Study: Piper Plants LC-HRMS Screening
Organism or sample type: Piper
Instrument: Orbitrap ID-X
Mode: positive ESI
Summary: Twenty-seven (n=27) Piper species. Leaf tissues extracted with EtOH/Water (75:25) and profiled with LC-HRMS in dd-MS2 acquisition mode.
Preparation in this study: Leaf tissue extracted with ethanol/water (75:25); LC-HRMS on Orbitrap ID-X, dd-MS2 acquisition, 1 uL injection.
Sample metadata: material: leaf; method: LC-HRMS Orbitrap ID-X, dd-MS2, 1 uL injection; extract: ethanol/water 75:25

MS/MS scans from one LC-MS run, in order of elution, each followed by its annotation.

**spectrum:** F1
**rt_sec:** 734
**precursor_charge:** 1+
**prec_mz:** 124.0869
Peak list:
64.9271/0.08
83.0601/0.32 [C4H7N2+]
83.0686/0.07
124.0868/1.00 [precursor]
//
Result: Composition C6H10N3+; not identified further.

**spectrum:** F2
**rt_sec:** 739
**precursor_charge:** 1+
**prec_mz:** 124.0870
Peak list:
59.9988/0.05
64.9271/0.11
83.0602/0.31 [C4H7N2+]
96.0439/0.10
124.0869/1.00 [precursor]
//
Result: Composition C6H10N3+; not identified further.

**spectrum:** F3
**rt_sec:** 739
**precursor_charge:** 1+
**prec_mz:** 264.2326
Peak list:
60.0442/0.90 [C2H6NO+]
69.0696/0.07 [C5H9+]
81.0696/0.38 [C6H9+]
93.0696/0.31 [C7H9+]
95.0853/0.14 [C7H11+]
107.0853/0.15 [C8H11+]
109.1009/0.12 [C8H13+]
121.1009/1.00 [C9H13+]
135.1167/0.08 [C10H15+]
149.1323/0.22 [C11H17+]
//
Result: Composition C17H30NO+; not identified further. Likely class: Prenol lipids.
Candidates for C17H29NO [M+H]+, with the chance of each: CC(=O)NC1(C)CCC(C(C)=CC=CC(C)C)CC1: 0.16; CC(=O)NC(C)(CCC=C(C)C)C1CC=C(C)CC1 (in silico): 0.06; CC(=O)NC12CCCC(C)(CCC3C1CC3(C)C)C2: 0.04; something else: 0.74

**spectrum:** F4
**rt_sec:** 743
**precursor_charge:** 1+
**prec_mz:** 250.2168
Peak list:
55.0540/0.34 [C4H7+]
67.0539/0.05 [C5H7+]
70.0648/0.16 [C4H8N+]
72.0805/0.52 [C4H10N+]
81.0699/0.06 [C6H9+]
95.0854/0.10 [C7H11+]
98.0597/1.00 [C5H8NO+]
177.1100/0.04
182.8302/0.05
191.9121/0.04
//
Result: Likely formula C16H27NO ([M+H]+, ion C16H28NO+).

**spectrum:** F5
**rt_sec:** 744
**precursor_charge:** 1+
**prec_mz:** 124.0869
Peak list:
64.9269/0.09
80.0488/0.06 [C5H6N+]
83.0600/0.27 [C4H7N2+]
96.0444/0.06
112.0373/0.05
124.0866/1.00 [precursor]
//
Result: Composition C6H10N3+; not identified further.

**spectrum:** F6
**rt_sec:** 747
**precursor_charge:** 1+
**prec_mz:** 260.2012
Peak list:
69.0696/0.41 [C5H9+]
81.0696/0.19 [C6H9+]
84.0805/0.18 [C5H10N+]
86.0962/0.20 [C5H12N+]
91.0540/0.27 [C7H7+]
105.0697/0.49 [C8H9+]
107.0489/0.37 [C7H7O+]
112.0755/0.40 [C6H10NO+]
133.0647/1.00 [C9H9O+]
151.0990/0.19 [C9H13NO+•]
//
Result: Composition C17H26NO+; not identified further. Likely class: Piperidines.

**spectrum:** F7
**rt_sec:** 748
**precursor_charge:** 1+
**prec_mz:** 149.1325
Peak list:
55.0541/0.32 [C4H7+]
65.0385/0.12 [C5H5+]
69.0697/0.19 [C5H9+]
79.0541/0.44 [C6H7+]
81.0697/0.52 [C6H9+]
91.0541/0.43 [C7H7+]
93.0697/1.00 [C7H9+]
95.0490/0.25
105.0697/0.14 [C8H9+]
107.0854/0.38 [C8H11+]
//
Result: Composition C11H17+; not identified further.

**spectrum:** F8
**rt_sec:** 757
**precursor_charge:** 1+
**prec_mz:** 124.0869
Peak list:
77.9189/0.04
83.0603/0.23 [C4H7N2+]
96.0438/0.06
124.0869/1.00 [precursor]
//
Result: Composition C6H10N3+; not identified further.

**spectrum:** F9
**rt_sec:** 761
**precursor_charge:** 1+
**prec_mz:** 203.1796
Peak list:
55.0540/0.26 [C4H7+]
67.0540/0.21 [C5H7+]
69.0696/0.23 [C5H9+]
81.0696/1.00 [C6H9+]
91.0540/0.22 [C7H7+]
95.0852/0.49 [C7H11+]
105.0697/0.86 [C8H9+]
109.1009/0.22 [C8H13+]
119.0853/0.50 [C9H11+]
147.1168/0.57 [C11H15+]
//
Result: Composition C15H23+; not identified further.

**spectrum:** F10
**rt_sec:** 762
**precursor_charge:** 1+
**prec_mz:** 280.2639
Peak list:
57.0697/0.31 [C4H9+]
67.0540/0.75 [C5H7+]
69.0696/0.63 [C5H9+]
81.0696/1.00 [C6H9+]
83.0852/0.39 [C6H11+]
91.0539/0.21 [C7H7+]
93.0696/0.29 [C7H9+]
95.0853/0.98 [C7H11+]
97.1009/0.22 [C7H13+]
109.1009/0.49 [C8H13+]
//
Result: Composition C18H34NO+; not identified further.

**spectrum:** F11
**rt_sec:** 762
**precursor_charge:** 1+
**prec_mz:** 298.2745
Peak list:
57.0697/0.59 [C4H9+]
67.0540/0.65 [C5H7+]
69.0696/0.77 [C5H9+]
71.0853/0.32 [C5H11+]
81.0696/1.00 [C6H9+]
83.0853/0.44 [C6H11+]
95.0853/0.96 [C7H11+]
97.1009/0.33 [C7H13+]
109.1009/0.54 [C8H13+]
133.1010/0.22 [C10H13+]
//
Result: Composition C18H36NO2+; not identified further.

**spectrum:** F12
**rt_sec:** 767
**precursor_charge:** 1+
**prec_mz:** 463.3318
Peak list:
70.0649/0.18 [C4H8N+]
72.0805/0.36 [C4H10N+]
91.0540/0.16 [C7H7+]
98.0598/1.00 [C5H8NO+]
119.0852/0.17 [C9H11+]
133.0647/0.38 [C9H9O+]
147.0803/0.55 [C10H11O+]
175.1116/0.20 [C12H15O+]
218.1544/0.91 [C14H20NO+]
246.1855/0.85 [C16H24NO+]
//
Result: Level 4: C30H43N2O2+.

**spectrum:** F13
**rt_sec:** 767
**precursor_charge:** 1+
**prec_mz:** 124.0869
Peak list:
79.0541/0.05
80.0492/0.06 [C5H6N+]
83.0601/0.29 [C4H7N2+]
124.0868/1.00 [precursor]
//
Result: Composition C6H10N3+; not identified further.

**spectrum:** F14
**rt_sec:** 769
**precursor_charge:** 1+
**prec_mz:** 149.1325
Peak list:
55.0541/0.29 [C4H7+]
65.0383/1.00 [C5H5+]
79.0539/0.44 [C6H7+]
81.0696/0.42 [C6H9+]
91.0539/0.52 [C7H7+]
93.0696/0.78 [C7H9+]
95.0488/0.26
107.0852/0.34 [C8H11+]
111.0440/0.19
121.0283/0.31
//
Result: Composition C11H17+; not identified further.

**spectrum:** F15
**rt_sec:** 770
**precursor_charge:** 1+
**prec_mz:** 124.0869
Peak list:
55.0841/0.04
63.0439/0.04
64.9274/0.05
83.0601/0.24 [C4H7N2+]
96.0443/0.06
100.0750/0.04
124.0868/1.00 [precursor]
//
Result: Composition C6H10N3+; not identified further.

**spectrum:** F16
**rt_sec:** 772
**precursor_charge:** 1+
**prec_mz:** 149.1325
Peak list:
55.0541/0.32 [C4H7+]
65.0384/0.32 [C5H5+]
69.0696/0.20 [C5H9+]
79.0540/0.48 [C6H7+]
81.0696/0.58 [C6H9+]
91.0540/0.56 [C7H7+]
93.0696/1.00 [C7H9+]
95.0489/0.31
105.0697/0.18 [C8H9+]
107.0853/0.40 [C8H11+]
//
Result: Composition C11H17+; not identified further.

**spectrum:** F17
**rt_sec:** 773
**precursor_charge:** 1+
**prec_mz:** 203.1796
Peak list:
67.0540/0.43 [C5H7+]
81.0696/0.48 [C6H9+]
93.0696/0.34 [C7H9+]
95.0853/1.00 [C7H11+]
105.0697/0.69 [C8H9+]
107.0853/0.40 [C8H11+]
109.1009/0.44 [C8H13+]
119.0854/0.42 [C9H11+]
133.1010/0.29 [C10H13+]
147.1168/0.33 [C11H15+]
//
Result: Composition C15H23+; not identified further.

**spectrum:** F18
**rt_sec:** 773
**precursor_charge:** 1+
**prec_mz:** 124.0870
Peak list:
64.9272/0.05
83.0602/0.24 [C4H7N2+]
96.0444/0.05
124.0868/1.00 [precursor]
//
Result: Composition C6H10N3+; not identified further.

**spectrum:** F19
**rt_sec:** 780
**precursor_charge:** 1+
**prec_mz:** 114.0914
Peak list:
55.0544/0.40 [C4H7+]
58.0653/0.23 [C3H8N+]
63.9276/0.22
69.0701/0.66 [C5H9+]
72.9373/0.38
79.0545/0.91 [C6H7+]
91.0009/0.20
96.0812/0.37 [C6H10N+]
104.9543/0.17
114.0919/1.00 [precursor]
//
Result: Composition C6H12NO+; not identified further.

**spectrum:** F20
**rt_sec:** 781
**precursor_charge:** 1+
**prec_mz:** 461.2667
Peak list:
67.0542/0.77 [C5H7+]
81.0698/1.00 [C6H9+]
93.0698/0.45 [C7H9+]
95.0854/0.84 [C7H11+]
98.9841/0.93 [H4O4P+]
107.0854/0.38 [C8H11+]
109.1011/0.49 [C8H13+]
127.0154/0.45 [C2H8O4P+]
155.0104/0.43 [C3H8O5P+]
335.2581/0.49 [C21H35O3+]
//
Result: Likely formula C23H41O7P ([M+H]+, ion C23H42O7P+). Likely class: Glycerophospholipids.
Candidates for C23H41O7P [M+H]+, with the chance of each: CCC=CCC=CCC=CCCCCCCCC(=O)OCC(O)COP(=O)(O)OCC: 0.43; CCC=CCC=CCC=CCCCCCCCC(=O)OC(CO)COP(=O)(O)OCC (in silico): 0.04; something else: 0.53

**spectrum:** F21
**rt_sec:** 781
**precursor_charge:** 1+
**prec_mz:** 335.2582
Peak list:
67.0540/0.99 [C5H7+]
69.0697/0.21 [C5H9+]
79.0540/0.51 [C6H7+]
81.0696/1.00 [C6H9+]
91.0540/0.20 [C7H7+]
93.0697/0.61 [C7H9+]
95.0853/0.79 [C7H11+]
107.0854/0.30 [C8H11+]
109.1010/0.29 [C8H13+]
121.1011/0.23 [C9H13+]
//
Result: Composition C21H35O3+; not identified further.

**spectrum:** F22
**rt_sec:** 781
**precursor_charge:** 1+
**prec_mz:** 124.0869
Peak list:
56.0733/0.04
79.0541/0.07
80.0491/0.07 [C5H6N+]
82.0730/0.04
83.0601/0.24 [C4H7N2+]
96.0439/0.05
124.0868/1.00 [precursor]
//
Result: Composition C6H10N3+; not identified further.

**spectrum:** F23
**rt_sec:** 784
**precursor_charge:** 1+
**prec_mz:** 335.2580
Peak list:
67.0540/0.99 [C5H7+]
69.0696/0.22 [C5H9+]
79.0540/0.51 [C6H7+]
81.0696/1.00 [C6H9+]
91.0540/0.20 [C7H7+]
93.0696/0.62 [C7H9+]
95.0853/0.81 [C7H11+]
107.0853/0.30 [C8H11+]
109.1009/0.32 [C8H13+]
121.1010/0.23 [C9H13+]
//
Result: Composition C21H35O3+; not identified further. Possibly an in-source product of F20.

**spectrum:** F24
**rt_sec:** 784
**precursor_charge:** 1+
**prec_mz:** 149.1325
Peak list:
55.0540/0.32 [C4H7+]
65.0383/0.14 [C5H5+]
69.0696/0.22 [C5H9+]
79.0539/0.46 [C6H7+]
81.0696/0.52 [C6H9+]
91.0539/0.56 [C7H7+]
93.0696/1.00 [C7H9+]
95.0488/0.30
105.0695/0.14 [C8H9+]
107.0853/0.42 [C8H11+]
//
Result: Composition C11H17+; not identified further.

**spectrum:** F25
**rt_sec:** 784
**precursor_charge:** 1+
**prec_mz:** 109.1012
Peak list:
53.0384/0.06 [C4H5+]
55.0540/0.26 [C4H7+]
65.0383/0.12 [C5H5+]
67.0540/1.00 [C5H7+]
69.0696/0.08 [C5H9+]
70.9415/0.21
79.0539/0.20 [C6H7+]
81.0696/0.29 [C6H9+]
88.9521/0.14
109.1009/0.07 [precursor]
//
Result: Composition C8H13+; not identified further. Possibly formed in the source.

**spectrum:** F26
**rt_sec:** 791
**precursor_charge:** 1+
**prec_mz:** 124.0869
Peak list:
54.0235/0.04
63.0439/0.06
83.0602/0.24 [C4H7N2+]
84.9926/0.04
124.0868/1.00 [precursor]
//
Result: Composition C6H10N3+; not identified further.

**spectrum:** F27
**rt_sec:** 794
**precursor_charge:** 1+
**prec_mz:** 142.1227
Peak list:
55.0176/0.08 [C3H3O+]
55.0540/1.00 [C4H7+]
57.0696/0.17 [C4H9+]
59.9299/0.95
69.0695/0.04 [C5H9+]
83.0851/0.15 [C6H11+]
86.0597/0.05 [C4H8NO+]
100.1117/0.05 [C6H14N+]
100.9564/0.16
118.9670/0.11
//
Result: Composition C8H16NO+; not identified further.

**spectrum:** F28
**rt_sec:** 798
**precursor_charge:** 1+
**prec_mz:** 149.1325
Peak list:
55.0541/0.27 [C4H7+]
65.0383/0.64 [C5H5+]
69.0696/0.24 [C5H9+]
79.0540/0.62 [C6H7+]
81.0696/0.45 [C6H9+]
91.0539/0.77 [C7H7+]
93.0696/1.00 [C7H9+]
95.0488/0.36
105.0696/0.29 [C8H9+]
107.0853/0.43 [C8H11+]
//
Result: Composition C11H17+; not identified further.

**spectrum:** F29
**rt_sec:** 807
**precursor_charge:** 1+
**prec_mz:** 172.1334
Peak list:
55.0541/0.22 [C4H7+]
57.0334/0.03
59.0490/0.04 [C3H7O+]
67.0540/1.00 [C5H7+]
69.0697/0.04
81.0697/0.14 [C6H9+]
83.0854/0.03
91.0541/0.04
95.0854/0.05 [C7H11+]
109.1011/0.18 [C8H13+]
//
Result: Composition C9H18NO2+; not identified further.

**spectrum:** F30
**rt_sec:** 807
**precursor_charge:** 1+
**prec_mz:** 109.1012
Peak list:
53.0385/0.06 [C4H5+]
55.0541/0.23 [C4H7+]
65.0384/0.11 [C5H5+]
67.0540/1.00 [C5H7+]
69.0697/0.06 [C5H9+]
70.9417/0.02
79.0541/0.18 [C6H7+]
80.0618/0.02
81.0697/0.22 [C6H9+]
109.1011/0.05 [precursor]
//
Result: Composition C8H13+; not identified further.

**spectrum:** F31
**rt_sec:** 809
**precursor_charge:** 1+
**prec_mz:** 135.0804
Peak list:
55.0177/1.00 [C3H3O+]
67.0540/0.14 [C5H7+]
79.0540/1.00 [C6H7+]
91.0540/0.51 [C7H7+]
93.0696/0.16 [C7H9+]
95.0489/0.20 [C6H7O+]
107.0853/0.08 [C8H11+]
115.0541/0.09
117.0697/0.08 [C9H9+]
135.0803/0.17 [precursor]
//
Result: Composition C9H11O+; not identified further.

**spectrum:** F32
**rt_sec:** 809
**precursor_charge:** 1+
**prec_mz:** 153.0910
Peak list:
55.0181/0.19 [C3H3O+]
55.0544/0.39 [C4H7+]
67.0545/0.21 [C5H7+]
79.0545/1.00 [C6H7+]
81.0702/0.50 [C6H9+]
91.0546/0.32 [C7H7+]
93.0703/0.30 [C7H9+]
107.0860/0.13 [C8H11+]
109.0654/0.15 [C7H9O+]
111.0810/0.14 [C7H11O+]
//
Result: Likely formula C9H12O2 ([M+H]+, ion C9H13O2+).

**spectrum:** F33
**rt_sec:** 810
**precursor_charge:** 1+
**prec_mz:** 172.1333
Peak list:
55.0545/0.23 [C4H7+]
57.0337/0.03
59.0494/0.04 [C3H7O+]
67.0544/1.00 [C5H7+]
69.0701/0.03
81.0702/0.14 [C6H9+]
83.0859/0.04
91.0546/0.04
95.0860/0.06 [C7H11+]
109.1018/0.19 [C8H13+]
//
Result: Composition C9H18NO2+; not identified further.

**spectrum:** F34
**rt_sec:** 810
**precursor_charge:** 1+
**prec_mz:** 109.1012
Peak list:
53.0385/0.05 [C4H5+]
55.0541/0.23 [C4H7+]
65.0384/0.11 [C5H5+]
67.0540/1.00 [C5H7+]
69.0697/0.06 [C5H9+]
70.9416/0.03
79.0540/0.20 [C6H7+]
80.0618/0.02
81.0697/0.21 [C6H9+]
109.1011/0.06 [precursor]
//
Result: Composition C8H13+; not identified further.

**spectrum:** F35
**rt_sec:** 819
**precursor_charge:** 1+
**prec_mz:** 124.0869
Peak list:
55.0541/0.04 [C4H7+]
79.0540/0.03
83.0602/0.24 [C4H7N2+]
100.0755/0.04
107.0863/0.03
119.9734/0.03
124.0868/1.00 [precursor]
//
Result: Composition C6H10N3+; not identified further.

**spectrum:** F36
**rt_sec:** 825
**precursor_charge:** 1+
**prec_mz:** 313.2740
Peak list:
67.0541/0.59 [C5H7+]
69.0697/0.40 [C5H9+]
71.0853/0.98 [C5H11+]
81.0697/0.69 [C6H9+]
83.0854/0.39 [C6H11+]
85.1010/0.47 [C6H13+]
89.0595/0.20
95.0854/1.00 [C7H11+]
97.1011/0.19 [C7H13+]
109.1010/0.45 [C8H13+]
//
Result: Composition C19H37O3+; not identified further.

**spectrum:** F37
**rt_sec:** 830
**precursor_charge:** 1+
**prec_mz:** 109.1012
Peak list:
53.0384/0.06 [C4H5+]
55.0541/0.23 [C4H7+]
65.0384/0.13 [C5H5+]
67.0540/1.00 [C5H7+]
69.0696/0.05 [C5H9+]
70.9416/0.07
79.0540/0.22 [C6H7+]
81.0697/0.23 [C6H9+]
88.9521/0.06
109.1011/0.05 [precursor]
//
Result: Composition C8H13+; not identified further. Possibly formed in the source.

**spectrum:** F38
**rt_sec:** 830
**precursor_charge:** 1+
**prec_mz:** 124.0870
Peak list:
59.0491/0.04
63.0440/0.03
79.0541/0.04
80.0493/0.05 [C5H6N+]
83.0603/0.25 [C4H7N2+]
100.0753/0.03
124.0869/1.00 [precursor]
//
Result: Composition C6H10N3+; not identified further.
